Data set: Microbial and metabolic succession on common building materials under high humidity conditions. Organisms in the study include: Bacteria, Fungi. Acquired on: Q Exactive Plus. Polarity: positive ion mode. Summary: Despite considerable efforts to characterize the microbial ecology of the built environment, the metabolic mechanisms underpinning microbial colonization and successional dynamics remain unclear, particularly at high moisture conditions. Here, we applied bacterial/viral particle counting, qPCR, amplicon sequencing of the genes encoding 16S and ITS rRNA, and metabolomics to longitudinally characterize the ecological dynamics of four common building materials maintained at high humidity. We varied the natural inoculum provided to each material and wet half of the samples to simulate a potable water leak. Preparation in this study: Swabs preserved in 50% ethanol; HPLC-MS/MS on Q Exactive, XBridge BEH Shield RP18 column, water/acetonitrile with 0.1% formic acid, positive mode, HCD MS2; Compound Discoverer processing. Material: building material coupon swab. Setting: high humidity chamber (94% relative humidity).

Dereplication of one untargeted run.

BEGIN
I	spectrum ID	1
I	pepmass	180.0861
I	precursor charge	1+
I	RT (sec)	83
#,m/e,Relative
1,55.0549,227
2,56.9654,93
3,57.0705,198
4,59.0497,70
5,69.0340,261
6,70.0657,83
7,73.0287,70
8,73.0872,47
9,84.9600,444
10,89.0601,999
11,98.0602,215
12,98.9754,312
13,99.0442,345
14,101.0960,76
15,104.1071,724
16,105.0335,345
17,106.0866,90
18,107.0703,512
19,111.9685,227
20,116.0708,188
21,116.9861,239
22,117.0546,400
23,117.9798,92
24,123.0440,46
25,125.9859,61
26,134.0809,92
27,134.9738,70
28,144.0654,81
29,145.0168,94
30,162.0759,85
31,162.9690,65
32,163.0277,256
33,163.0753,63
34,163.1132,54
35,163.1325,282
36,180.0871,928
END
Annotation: Fragments: 117.0546 C5H9O3+, 107.0703 C4H11O3+, 89.0601 C4H9O2+. The ion is C6H14NO5+.

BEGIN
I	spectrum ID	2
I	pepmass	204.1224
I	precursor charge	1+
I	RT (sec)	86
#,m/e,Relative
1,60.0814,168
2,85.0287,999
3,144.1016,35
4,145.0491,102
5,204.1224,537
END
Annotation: Peaks explained: 145.0491 C6H9O4+, 144.1016 C7H14NO2+, 85.0287 C4H5O2+, 60.0814 C3H10N+. Acetylcarnitine, C9H18NO4, [M]+, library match (level 2). SMILES CC(=O)OC(CC(=O)O)C[N+](C)(C)C Lipid shorthand: CAR 2:0. (Fatty Acyls)

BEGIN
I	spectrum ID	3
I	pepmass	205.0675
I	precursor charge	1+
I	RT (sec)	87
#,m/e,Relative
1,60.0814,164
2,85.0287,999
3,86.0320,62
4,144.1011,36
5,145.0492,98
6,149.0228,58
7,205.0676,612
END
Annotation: Assigned ions: 145.0492 C6H9O4+, 85.0287 C4H5O2+. [M+Na]+ of C6H14O6: Mannitol, OCC(O)C(O)C(O)C(O)CO, or an isomer much like it. Likely class: Organooxygen compounds.
Structure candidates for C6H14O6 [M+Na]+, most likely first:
- Mannitol, OCC(O)C(O)C(O)C(O)CO 0.93
- something else 0.07

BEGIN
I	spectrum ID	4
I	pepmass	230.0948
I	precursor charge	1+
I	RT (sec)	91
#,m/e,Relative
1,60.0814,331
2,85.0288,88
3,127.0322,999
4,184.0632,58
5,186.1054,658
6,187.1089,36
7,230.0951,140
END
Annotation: Assigned ions: 186.1054 C8H16N3S+, 127.0322 C5H7N2S+, 85.0288 C4H5O2+, 60.0814 C3H10N+. The ion is C9H16N3O2S+. Likely class: Carboxylic acids and derivatives.

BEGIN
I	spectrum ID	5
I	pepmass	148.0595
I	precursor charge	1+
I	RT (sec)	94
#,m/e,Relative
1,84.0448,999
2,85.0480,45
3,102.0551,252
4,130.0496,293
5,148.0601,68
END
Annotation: C5H9NO4, seen as [M+H]+. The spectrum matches glutamic acid, C(CC(=O)O)C(N)C(=O)O (MSI level 2).
